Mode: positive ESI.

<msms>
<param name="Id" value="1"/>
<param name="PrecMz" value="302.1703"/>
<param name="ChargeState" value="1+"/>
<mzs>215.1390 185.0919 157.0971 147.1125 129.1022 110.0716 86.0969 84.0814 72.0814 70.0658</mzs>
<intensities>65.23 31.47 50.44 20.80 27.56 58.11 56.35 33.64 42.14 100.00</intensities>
<label>"C10H19N2O3+" "C8H13N2O3+" "C7H13N2O2+" "C6H15N2O2+" "C6H13N2O+" "C5H8N3+" "C5H12N+" "C5H10N+" "C4H10N+" "C4H8N+"</label>
</msms>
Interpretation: C13H24N3O5+; most likely C13H23N3O5 as [M+H]+. No structure assigned. Confidence 0.98. Eluted at 30 s.

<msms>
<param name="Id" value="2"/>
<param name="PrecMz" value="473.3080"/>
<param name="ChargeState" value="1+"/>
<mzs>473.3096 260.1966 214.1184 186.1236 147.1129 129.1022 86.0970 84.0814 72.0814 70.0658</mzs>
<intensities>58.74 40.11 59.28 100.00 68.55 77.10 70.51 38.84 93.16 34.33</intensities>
<label>"C21H41N6O6+ precursor" "C12H26N3O3+" "C9H16N3O3+" "C8H16N3O2+" "C6H15N2O2+" "C6H13N2O+" "C5H12N+" "C5H10N+" "C4H10N+" "C4H8N+"</label>
</msms>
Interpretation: C21H41N6O6+; most likely C21H40N6O6 as [M+H]+. No structure assigned. Confidence 0.92. Eluted at 31 s.
Ranked candidates for C21H40N6O6 [M+H]+: CC(C)CC(NC(=O)C(N)CC(N)=O)C(=O)NC(C(=O)NC(CCCCN)C(=O)O)C(C)C (in silico), p=0.17; CCC(C)C(NC(=O)C(N)CC(N)=O)C(=O)NC(C(=O)NC(CCCCN)C(=O)O)C(C)C (in silico), p=0.05; something else, p=0.78

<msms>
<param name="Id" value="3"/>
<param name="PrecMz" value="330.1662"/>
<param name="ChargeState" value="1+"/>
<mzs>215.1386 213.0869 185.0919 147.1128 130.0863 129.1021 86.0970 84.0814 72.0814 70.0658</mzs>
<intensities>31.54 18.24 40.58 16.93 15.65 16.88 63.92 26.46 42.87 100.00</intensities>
<label>"C10H19N2O3+" "C9H13N2O4+" "C8H13N2O3+" "C6H15N2O2+" "C6H12NO2+" "C6H13N2O+" "C5H12N+" "C5H10N+" "C4H10N+" "C4H8N+"</label>
</msms>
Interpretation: C14H24N3O6+; most likely C14H23N3O6 as [M+H]+. No structure assigned. Confidence 0.96. Eluted at 32 s.
Ranked candidates for C14H23N3O6 [M+H]+: Asp-Pro-Val, CC(C)C(NC(=O)C1CCCN1C(=O)C(N)CC(=O)O)C(=O)O, p=0.26; Pro-Asp-Val, CC(C)C(NC(=O)C(CC(=O)O)NC(=O)C1CCCN1)C(=O)O, p=0.06; something else, p=0.68

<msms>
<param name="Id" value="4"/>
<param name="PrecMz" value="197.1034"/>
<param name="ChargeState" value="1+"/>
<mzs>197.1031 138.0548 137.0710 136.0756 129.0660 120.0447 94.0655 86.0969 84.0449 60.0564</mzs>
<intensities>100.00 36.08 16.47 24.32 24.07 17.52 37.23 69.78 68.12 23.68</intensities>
<label>"C8H13N4O2+ precursor" "C7H8NO2+" "C7H9N2O+" "" "C5H9N2O2+" "C7H6NO+" "C6H8N+" "C5H12N+" "C4H6NO+" ""</label>
</msms>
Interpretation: Best ion formula, uncertain: C8H13N4O2+. Confidence 0.52. Eluted at 34 s.

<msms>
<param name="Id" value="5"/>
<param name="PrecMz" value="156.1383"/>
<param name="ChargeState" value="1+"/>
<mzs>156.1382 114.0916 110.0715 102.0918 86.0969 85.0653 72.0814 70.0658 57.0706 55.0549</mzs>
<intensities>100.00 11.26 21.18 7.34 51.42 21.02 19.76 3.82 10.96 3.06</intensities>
<label>"C9H18NO+ precursor" "C6H12NO+" "" "C5H12NO+" "C5H12N+" "C5H9O+" "C4H10N+" "C4H8N+" "C4H9+" "C4H7+"</label>
</msms>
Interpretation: Ion formula C9H18NO+; adduct and structure open. Confidence 1.00. Eluted at 38 s.

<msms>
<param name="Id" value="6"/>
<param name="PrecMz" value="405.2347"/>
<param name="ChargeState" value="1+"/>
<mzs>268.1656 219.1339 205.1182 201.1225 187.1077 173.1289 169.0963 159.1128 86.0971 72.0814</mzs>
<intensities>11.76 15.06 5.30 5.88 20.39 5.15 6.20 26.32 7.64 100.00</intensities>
<label>"C13H22N3O3+" "C9H19N2O4+" "C8H17N2O4+" "" "C8H15N2O3+" "C8H17N2O2+" "" "C7H15N2O2+" "C5H12N+" "C4H10N+"</label>
</msms>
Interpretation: C17H33N4O7+; most likely C17H32N4O7 as [M+H]+. No structure assigned. Likely class: Polypeptides. Confidence 0.98. Eluted at 38 s.
Ranked candidates for C17H32N4O7 [M+H]+: CC(C)C(N)C(=O)NC(CO)C(=O)NC(C(=O)NC(C(=O)O)C(C)O)C(C)C (in silico), p=0.14; something else, p=0.86

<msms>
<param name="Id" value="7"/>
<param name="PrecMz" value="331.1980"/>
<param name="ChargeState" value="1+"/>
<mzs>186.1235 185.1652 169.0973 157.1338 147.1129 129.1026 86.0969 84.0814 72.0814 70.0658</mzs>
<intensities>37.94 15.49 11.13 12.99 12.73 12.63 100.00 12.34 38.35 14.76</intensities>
<label>"C8H16N3O2+" "C10H21N2O+" "C8H13N2O2+" "C8H17N2O+" "C6H15N2O2+" "C6H13N2O+" "C5H12N+" "C5H10N+" "C4H10N+" "C4H8N+"</label>
</msms>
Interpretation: C14H27N4O5+; most likely C14H26N4O5 as [M+H]+. No structure assigned. Confidence 0.95. Eluted at 42 s.

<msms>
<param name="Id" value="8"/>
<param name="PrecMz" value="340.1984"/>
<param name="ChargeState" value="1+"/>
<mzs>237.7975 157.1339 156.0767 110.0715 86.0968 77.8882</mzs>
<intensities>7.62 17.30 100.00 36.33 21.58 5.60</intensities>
<label>"" "C8H17N2O+" "C6H10N3O2+" "C5H8N3+" "C5H12N+" ""</label>
</msms>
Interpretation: C15H26N5O4+; most likely C15H25N5O4 as [M+H]+. No structure assigned. Confidence 0.98. Eluted at 56 s.
Ranked candidates for C15H25N5O4 [M+H]+: CCC(C)C(NC(=O)C(C)N)C(=O)NC(Cc1cnc[nH]1)C(=O)O, p=0.46; CC(C)CC(NC(=O)C(C)N)C(=O)NC(Cc1cnc[nH]1)C(=O)O, p=0.05; something else, p=0.49

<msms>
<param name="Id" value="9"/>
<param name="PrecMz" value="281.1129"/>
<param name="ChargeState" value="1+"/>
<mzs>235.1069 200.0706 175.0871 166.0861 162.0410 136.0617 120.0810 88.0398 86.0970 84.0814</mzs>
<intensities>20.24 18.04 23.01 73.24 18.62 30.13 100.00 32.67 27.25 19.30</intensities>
<label>"C12H15N2O3+" "C12H10NO2+" "C10H11N2O+" "C9H12NO2+" "" "" "C8H10N+" "C3H6NO2+" "" ""</label>
</msms>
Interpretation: Level 3: C13H16N2O5 | [M+H]+ | Asp-Phe or isomer | c1cccc(CC(N=C(O)C(N)CC(=O)O)C(=O)O)c1. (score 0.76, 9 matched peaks). Eluted at 59 s.

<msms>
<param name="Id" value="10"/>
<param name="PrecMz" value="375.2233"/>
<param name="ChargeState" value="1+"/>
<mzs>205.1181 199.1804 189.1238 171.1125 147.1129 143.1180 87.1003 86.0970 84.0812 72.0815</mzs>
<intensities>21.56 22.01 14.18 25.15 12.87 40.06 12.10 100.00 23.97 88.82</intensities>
<label>"C8H17N2O4+" "C11H23N2O+" "C8H17N2O3+" "C8H15N2O2+" "C6H15N2O2+" "C7H15N2O+" "" "C5H12N+" "C5H10N+" "C4H10N+"</label>
</msms>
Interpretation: Ion formula C16H31N4O6+; adduct and structure open. Confidence 0.90. Eluted at 63 s.

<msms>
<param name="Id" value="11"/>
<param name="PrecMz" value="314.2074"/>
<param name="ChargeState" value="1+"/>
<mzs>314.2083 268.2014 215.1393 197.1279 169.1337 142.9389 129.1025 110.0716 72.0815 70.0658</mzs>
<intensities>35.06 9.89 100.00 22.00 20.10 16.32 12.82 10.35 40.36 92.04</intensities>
<label>"C15H28N3O4+ precursor" "C14H26N3O2+" "C10H19N2O3+" "C10H17N2O2+" "C9H17N2O+" "" "C6H13N2O+" "C5H8N3+" "C4H10N+" "C4H8N+"</label>
</msms>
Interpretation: C15H28N3O4+; most likely C15H27N3O4 as [M+H]+. No structure assigned. Confidence 0.97. Eluted at 65 s.
Ranked candidates for C15H27N3O4 [M+H]+: Val-Pro-Val, CC(C)C(N)C(=O)N1CCCC1C(=O)NC(C(=O)O)C(C)C, p=0.22; Pro-Val-Val, CC(C)C(NC(=O)C(NC(=O)C1CCCN1)C(C)C)C(=O)O, p=0.08; Val-Val-Pro, CC(C)C(N)C(=O)NC(C(=O)N1CCCC1C(=O)O)C(C)C, p=0.06; something else, p=0.64

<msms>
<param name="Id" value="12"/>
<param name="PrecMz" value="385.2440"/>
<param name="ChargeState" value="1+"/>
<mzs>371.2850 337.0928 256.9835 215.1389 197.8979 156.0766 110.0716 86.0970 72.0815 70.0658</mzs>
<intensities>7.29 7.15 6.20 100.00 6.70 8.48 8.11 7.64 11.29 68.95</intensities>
<label>"" "" "" "C10H19N2O3+" "" "C6H10N3O2+" "C5H8N3+" "C5H12N+" "C4H10N+" "C4H8N+"</label>
</msms>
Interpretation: C18H33N4O5+; most likely C18H32N4O5 as [M+H]+. No structure assigned. Confidence 0.97. Eluted at 65 s.
Ranked candidates for C18H32N4O5 [M+H]+: CCC(C)C(NC(=O)CN)C(=O)N1CCCC1C(=O)NC(C(=O)O)C(C)C (in silico), p=0.13; CC(C)CC(NC(=O)CN)C(=O)N1CCCC1C(=O)NC(C(=O)O)C(C)C (in silico), p=0.05; something else, p=0.82

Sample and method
Organism or sample type: Rattus norvegicus
MS platform: Q Exactive
Extract: methanol-water methanol-water (1:1)
Treatment: control diet
Latitude and longitude as deposited: 42.06 N, 87.67 W
Material: feces
Strain: Sprague Dawley
Method: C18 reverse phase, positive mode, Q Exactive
Sleep: sleep deprivation
Time: time point 3
Study: ONR Primary - Stool and Plasma
MassIVE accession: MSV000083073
